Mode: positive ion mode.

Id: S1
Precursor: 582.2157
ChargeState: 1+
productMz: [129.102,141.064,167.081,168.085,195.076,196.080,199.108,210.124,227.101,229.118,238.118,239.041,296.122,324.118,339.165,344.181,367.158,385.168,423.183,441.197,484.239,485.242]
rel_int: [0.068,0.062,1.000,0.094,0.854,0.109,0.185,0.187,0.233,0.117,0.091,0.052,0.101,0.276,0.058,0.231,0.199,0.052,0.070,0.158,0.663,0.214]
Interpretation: Ion C21H37N5O12P+, likely [M+H]+ of C21H36N5O12P; structure open. Confidence 0.91. Retention 129 s.
Peak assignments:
- 484.239 C21H34N5O8+ (loss of H3PO4)
- 167.081 C8H11N2O2+
- 129.102 C6H13N2O+

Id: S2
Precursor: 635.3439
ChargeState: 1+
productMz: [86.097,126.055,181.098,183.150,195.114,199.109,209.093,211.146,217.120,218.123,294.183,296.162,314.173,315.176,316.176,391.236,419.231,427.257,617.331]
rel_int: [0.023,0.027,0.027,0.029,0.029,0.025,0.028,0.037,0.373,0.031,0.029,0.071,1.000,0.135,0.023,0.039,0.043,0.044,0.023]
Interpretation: Ion C30H47N6O9+, likely [M+H]+ of C30H46N6O9; structure open. Confidence 0.93. Retention 193 s.
Candidates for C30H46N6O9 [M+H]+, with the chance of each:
- CC(C)CC(NC(=O)C1CCCN1C(=O)C1CCC(=O)N1)C(=O)N1CCCC1C(=O)N1CCCC1C(=O)NC(C(=O)O)C(C)O (in silico), p=0.13
- CCC(C)C(NC(=O)C1CCCN1C(=O)C1CCC(=O)N1)C(=O)N1CCCC1C(=O)N1CCCC1C(=O)NC(C(=O)O)C(C)O (in silico), p=0.03
- something else, p=0.84

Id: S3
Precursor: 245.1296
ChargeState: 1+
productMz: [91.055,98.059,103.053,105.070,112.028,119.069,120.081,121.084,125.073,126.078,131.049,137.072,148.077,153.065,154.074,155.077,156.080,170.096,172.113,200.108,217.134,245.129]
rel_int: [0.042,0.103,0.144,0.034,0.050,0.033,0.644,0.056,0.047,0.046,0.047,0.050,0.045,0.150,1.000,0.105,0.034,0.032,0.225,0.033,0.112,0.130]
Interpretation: Composition C14H17N2O2+; not identified further. Confidence 1.00. Retention 198 s.
Peak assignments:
- 245.129 C14H17N2O2+ precursor
- 217.134 C13H17N2O+ (loss of CO)
- 172.113 C12H14N+ (loss of C2H3NO2)
- 153.065 C7H9N2O2+ (loss of C7H8)
- 148.077 C9H10NO+ (loss of C5H7NO)
- 137.072 C7H9N2O+
- 131.049 C9H7O+
- 125.073 C6H9N2O+
- 120.081 C8H10N+
- 103.053 C8H7+
- 98.059 C5H8NO+
- 91.055 C7H7+

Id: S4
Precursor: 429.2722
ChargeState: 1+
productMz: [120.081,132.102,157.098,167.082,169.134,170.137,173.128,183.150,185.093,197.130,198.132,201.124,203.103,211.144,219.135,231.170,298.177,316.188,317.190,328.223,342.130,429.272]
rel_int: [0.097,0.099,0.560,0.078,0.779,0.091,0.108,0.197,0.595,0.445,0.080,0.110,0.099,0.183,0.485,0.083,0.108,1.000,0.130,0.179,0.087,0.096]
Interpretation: Composition C20H37N4O6+; not identified further. Confidence 1.00. Retention 198 s.
Peak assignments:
- 429.272 C20H37N4O6+ precursor
- 328.223 C16H30N3O4+
- 298.177 C14H24N3O4+
- 231.170 C11H23N2O3+
- 219.135 C9H19N2O4+
- 211.144 C11H19N2O2+
- 203.103 C8H15N2O4+
- 201.124 C9H17N2O3+
- 197.130 C10H17N2O2+
- 185.093 C8H13N2O3+
- 183.150 C10H19N2O+
- 173.128 C8H17N2O2+
- 169.134 C9H17N2O+
- 167.082 C8H11N2O2+
- 157.098 C7H13N2O2+
- 132.102 C6H14NO2+
- 120.081 C8H10N+

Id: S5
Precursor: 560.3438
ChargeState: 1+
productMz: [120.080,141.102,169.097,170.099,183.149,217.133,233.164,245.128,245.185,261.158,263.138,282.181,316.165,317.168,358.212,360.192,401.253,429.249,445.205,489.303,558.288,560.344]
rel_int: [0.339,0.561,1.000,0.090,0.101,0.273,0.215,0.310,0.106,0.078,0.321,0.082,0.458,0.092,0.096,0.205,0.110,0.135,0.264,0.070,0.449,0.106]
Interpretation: Ion C29H46N5O6+, likely [M+H]+ of C29H45N5O6; structure open. Confidence 0.99. Retention 242 s.
Peak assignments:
- 560.344 C29H46N5O6+ precursor
- 489.303 C26H41N4O5+ (loss of C3H5NO)
- 445.205 C22H29N4O6+
- 401.253 C22H33N4O3+
- 282.181 C14H24N3O3+
- 263.138 C14H19N2O3+
- 245.185 C12H25N2O3+
- 245.128 C14H17N2O2+
- 233.164 C14H21N2O+
- 217.133 C13H17N2O+
- 183.149 C10H19N2O+
- 169.097 C8H13N2O2+
- 141.102 C7H13N2O+
- 120.080 C8H10N+

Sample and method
Source given for the study: environmental samples
Instrument: maXis
Preparation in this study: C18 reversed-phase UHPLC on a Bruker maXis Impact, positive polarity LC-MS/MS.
Setting: cave
Material: bacterial isolate
Dataset: Cave Bacteria Metabolic Profiling
